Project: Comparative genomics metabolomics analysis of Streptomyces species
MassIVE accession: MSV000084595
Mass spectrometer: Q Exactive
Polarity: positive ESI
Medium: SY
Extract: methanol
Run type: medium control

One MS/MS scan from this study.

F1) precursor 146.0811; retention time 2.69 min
{71.0498, 12}[C4H7O+ (loss of C2H5NO2)] {72.0451, 11}[C3H6NO+ (loss of C3H6O2)] {72.0532, 19} {74.0607, 48}[C3H8NO+ (loss of C3H4O2)] {81.0342, 9}[C5H5O+ (loss of CH7NO2)]
{82.0374, 11} {83.0133, 12}[C4H3O2+ (loss of C2H9NO)] {83.0498, 8}[C5H7O+ (loss of CH5NO2)] {84.0167, 24} {84.0451, 9}[C4H6NO+ (loss of C2H6O2)]
{85.0289, 7}[C4H5O2+ (loss of C2H7NO)] {86.0324, 9} {86.0606, 14}[C4H8NO+ (loss of C2H4O2)] {86.0970, 21} {87.0446, 90}[C4H7O2+ (loss of C2H5NO)]
{99.0446, 18}[C5H7O2+ (loss of CH5NO)] {100.0397, 28}[C4H6NO2+ (loss of C2H6O)] {100.0477, 77} {100.0761, 26}[C5H10NO+ (loss of CH2O2)] {100.1125, 91}
{104.0710, 100}[C4H10NO2+ (loss of C2H2O)] {110.0602, 10}[C6H8NO+ (loss of 2 H2O)] {115.0254, 32} {118.0654, 29} {128.0333, 39}
{128.0424, 24} {128.0707, 17}[C6H10NO2+ (loss of H2O)] {146.0811, 36}[C6H12NO3+ precursor]
Result: Ion formula C6H12NO3+; adduct and structure open. May be an in-source fragment. (p = 0.99)
